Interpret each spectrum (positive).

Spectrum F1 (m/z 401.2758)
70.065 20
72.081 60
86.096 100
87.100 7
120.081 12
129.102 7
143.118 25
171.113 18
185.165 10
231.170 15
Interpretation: C19H37N4O5+; most likely C19H36N4O5 as [M+H]+. No structure assigned. It comes off at 2.7 min.

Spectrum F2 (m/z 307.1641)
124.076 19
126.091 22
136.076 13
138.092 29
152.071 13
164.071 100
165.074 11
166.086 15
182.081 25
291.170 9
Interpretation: Assigned ions: 182.081 C9H12NO3+, 166.086 C9H12NO2+, 164.071 C9H10NO2+, 138.092 C8H12NO+, 126.091 C7H12NO+, 124.076 C7H10NO+. Ion formula C16H23N2O4+; adduct and structure open. It comes off at 2.7 min.

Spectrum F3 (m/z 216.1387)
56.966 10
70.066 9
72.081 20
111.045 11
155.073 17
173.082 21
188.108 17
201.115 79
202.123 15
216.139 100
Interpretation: Fragment formulas: 202.123 C13H16NO+, 188.108 C12H14NO+, 72.081 C4H10N+, 70.066 C4H8N+. C14H18NO+; most likely C14H17NO as [M+H]+. No structure assigned. It comes off at 2.7 min.

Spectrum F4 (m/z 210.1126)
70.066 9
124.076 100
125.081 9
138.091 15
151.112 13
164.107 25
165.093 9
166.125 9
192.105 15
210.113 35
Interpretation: Fragment formulas: 164.107 C10H14NO+, 124.076 C7H10NO+. C11H16NO3+; most likely C11H15NO3 as [M+H]+. No structure assigned. It comes off at 2.7 min.

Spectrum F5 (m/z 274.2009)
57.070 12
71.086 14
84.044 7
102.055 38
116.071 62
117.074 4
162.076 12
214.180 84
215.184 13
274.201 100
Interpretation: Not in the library, but it fragments like a known compound (CCCCCCCCNC(CC(=O)O)C(=O)O) offset by +28.0313 = +C2H4. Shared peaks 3, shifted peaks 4. Ion C14H28NO4+, neutral C14H27NO4. The formula is firmer than the structure. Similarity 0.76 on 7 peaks. It comes off at 2.8 min.

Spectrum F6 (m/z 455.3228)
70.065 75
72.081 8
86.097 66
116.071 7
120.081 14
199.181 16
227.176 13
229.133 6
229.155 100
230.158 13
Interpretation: Ion formula C23H43N4O5+; adduct and structure open. It comes off at 2.8 min.

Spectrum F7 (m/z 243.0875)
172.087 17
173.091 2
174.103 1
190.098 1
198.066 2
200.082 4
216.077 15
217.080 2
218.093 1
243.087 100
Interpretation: lumichrome, C12H10N4O2, [M+H]+, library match (level 2). SMILES Cc1cc2nc3[nH]c(=O)[nH]c(=O)c3nc2cc1C Stereochemistry is not determined. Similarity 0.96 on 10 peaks. It comes off at 2.8 min.

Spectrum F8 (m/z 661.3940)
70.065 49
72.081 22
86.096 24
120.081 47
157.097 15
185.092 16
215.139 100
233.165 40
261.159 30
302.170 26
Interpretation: C33H53N6O8+; most likely C33H52N6O8 as [M+H]+. No structure assigned. It comes off at 2.8 min.
Structure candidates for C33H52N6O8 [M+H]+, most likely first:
- CC(C)CC(NC(=O)C(N)Cc1ccccc1)C(=O)NC(C(=O)NC(CO)C(=O)N1CCCC1C(=O)NC(C(=O)O)C(C)C)C(C)C (in silico) 0.14
- none of these 0.86

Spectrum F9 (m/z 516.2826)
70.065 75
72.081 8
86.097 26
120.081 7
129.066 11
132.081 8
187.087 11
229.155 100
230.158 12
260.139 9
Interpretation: Main product ions: 229.155 C11H21N2O3+, 86.097 C5H12N+, 70.065 C4H8N+. C26H38N5O6+; most likely C26H37N5O6 as [M+H]+. No structure assigned. It comes off at 2.9 min.
Structure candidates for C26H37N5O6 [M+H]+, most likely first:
- CCC(C)C(NC(=O)C1CCCN1C(=O)C(Cc1c[nH]c2ccccc12)NC(=O)C(N)C(C)O)C(=O)O (in silico) 0.09
- CC(C)CC(NC(=O)C1CCCN1C(=O)C(Cc1c[nH]c2ccccc12)NC(=O)C(N)C(C)O)C(=O)O (in silico) 0.04
- none of these 0.87

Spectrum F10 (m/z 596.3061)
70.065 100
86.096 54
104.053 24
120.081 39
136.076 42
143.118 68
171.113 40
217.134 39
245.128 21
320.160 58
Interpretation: Ion formula C31H42N5O7+; adduct and structure open. It comes off at 2.9 min.

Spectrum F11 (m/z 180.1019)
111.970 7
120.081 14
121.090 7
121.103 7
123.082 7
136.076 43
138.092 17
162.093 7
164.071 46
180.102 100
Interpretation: Peaks explained: 164.071 C9H10NO2+, 138.092 C8H12NO+, 136.076 C8H10NO+, 120.081 C8H10N+. Ion formula C10H14NO2+; adduct and structure open. It comes off at 2.9 min.

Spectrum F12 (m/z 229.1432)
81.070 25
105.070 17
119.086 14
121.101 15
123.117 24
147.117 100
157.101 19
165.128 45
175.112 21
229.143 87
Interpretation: Ion formula C12H21O4+; adduct and structure open. It comes off at 2.9 min.

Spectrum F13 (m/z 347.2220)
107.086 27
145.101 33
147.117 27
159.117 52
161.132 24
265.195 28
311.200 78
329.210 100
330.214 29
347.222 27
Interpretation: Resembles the [M+H]+ spectrum of Digitoxigenin (CC12CCC(O)CC1CCC1C2CCC2(C)C(C3=CC(=O)OC3)CCC12O, m/z 375.2530); the precursor differs by -C2H4. 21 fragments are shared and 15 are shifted. Formula C21H30O4, [M+H]+. Treat the relationship as a lead only. It comes off at 2.9 min.

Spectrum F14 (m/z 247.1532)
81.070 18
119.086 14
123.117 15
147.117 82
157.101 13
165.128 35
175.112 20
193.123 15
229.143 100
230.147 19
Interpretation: C12H23O5+; most likely C12H22O5 as [M+H]+. No structure assigned. It comes off at 2.9 min.
Structure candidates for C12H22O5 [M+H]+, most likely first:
- 3-hydroxydodecanedioic acid, O=C(O)CCCCCCCCC(O)CC(=O)O 0.30
- 6-hydroxydodecanedioic acid, O=C(O)CCCCCC(O)CCCCC(=O)O 0.08
- 5-hydroxydodecanedioic acid, O=C(O)CCCCCCC(O)CCCC(=O)O 0.05
- none of these 0.57

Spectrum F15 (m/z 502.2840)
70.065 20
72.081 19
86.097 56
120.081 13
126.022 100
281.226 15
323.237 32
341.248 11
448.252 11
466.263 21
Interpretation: Fragments: 466.263 C25H40NO5S+, 323.237 C23H31O+, 126.022 C2H8NO3S+, 86.097 C5H12N+. C25H44NO7S+; most likely C25H43NO7S as [M+H]+. No structure assigned. It comes off at 2.9 min.
Structure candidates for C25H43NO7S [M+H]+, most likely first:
- CC(CC(=O)NCCS(=O)(=O)O)C1CCC2C3C(O)C(O)C4CC(O)CCC4(C)C3CCC12C (in silico) 0.13
- CC(CC(=O)NCCS(=O)(=O)O)C1CCC2C3C(O)CC4CC(O)CCC4(C)C3CC(O)C12C 0.06
- CC12CCC(O)CC1CC(O)C1C2CCC2(C)C(C(CO)CC(=O)NCCS(=O)(=O)O)CCC12 (in silico) 0.03
- none of these 0.78

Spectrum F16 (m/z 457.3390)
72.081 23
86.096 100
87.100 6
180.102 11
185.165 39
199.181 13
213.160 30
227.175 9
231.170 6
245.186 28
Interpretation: Main product ions: 185.165 C10H21N2O+, 86.096 C5H12N+. C23H45N4O5+; most likely C23H44N4O5 as [M+H]+. No structure assigned. It comes off at 2.9 min.

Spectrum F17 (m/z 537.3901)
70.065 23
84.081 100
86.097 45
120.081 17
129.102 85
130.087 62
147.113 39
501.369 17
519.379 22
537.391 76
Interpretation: C30H53N2O6+; most likely C30H52N2O6 as [M+H]+. No structure assigned. It comes off at 3.0 min.
Structure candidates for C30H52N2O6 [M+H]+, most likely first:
- Lys-bMCA, CC(CCC(=O)NC(CCCCN)C(=O)O)C1CCC2C3C(O)C(O)C4CC(O)CCC4(C)C3CCC12C (in silico) 0.07
- Lys-CA, CC(CCC(=O)NC(CCCCN)C(=O)O)C1CCC2C3C(O)CC4CC(O)CCC4(C)C3CC(O)C12C 0.05
- none of these 0.88

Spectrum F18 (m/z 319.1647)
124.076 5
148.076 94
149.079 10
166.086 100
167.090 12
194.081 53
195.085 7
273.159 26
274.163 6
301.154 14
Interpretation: Fragment formulas: 301.154 C17H21N2O3+, 273.159 C16H21N2O2+, 194.081 C10H12NO3+, 166.086 C9H12NO2+, 148.076 C9H10NO+, 124.076 C7H10NO+. C17H23N2O4+; most likely C17H22N2O4 as [M+H]+. No structure assigned. It comes off at 3.1 min.

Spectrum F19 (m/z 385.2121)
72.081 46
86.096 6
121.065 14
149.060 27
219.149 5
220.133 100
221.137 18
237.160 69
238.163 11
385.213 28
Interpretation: Main product ions: 237.160 C13H21N2O2+, 220.133 C13H18NO2+, 72.081 C4H10N+. Ion formula C22H29N2O4+; adduct and structure open. It comes off at 3.1 min.

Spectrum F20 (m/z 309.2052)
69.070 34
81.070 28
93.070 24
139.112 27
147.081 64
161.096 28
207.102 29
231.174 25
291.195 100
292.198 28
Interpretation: Ion formula C18H29O4+; adduct and structure open. It comes off at 3.1 min.

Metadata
Sample origin: Mus musculus
Instrument: Q-Exactive
Study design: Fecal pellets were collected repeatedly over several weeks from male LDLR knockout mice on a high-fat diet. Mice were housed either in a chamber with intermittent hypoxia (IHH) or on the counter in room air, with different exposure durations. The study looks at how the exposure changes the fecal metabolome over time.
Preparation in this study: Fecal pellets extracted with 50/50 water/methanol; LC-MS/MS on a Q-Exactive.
Setting: On counter
Extract: 50/50 water/methanol
Treatment: room air control
Medium: high-fat diet
Genotype: LDLR knockout
Time: collection 2
Material: feces
Latitude and longitude as deposited: 32.84 N, 117.26 W
Cage: 3
Dose: 8 weeks
Study: Mouse Fecal Metabolites
MassIVE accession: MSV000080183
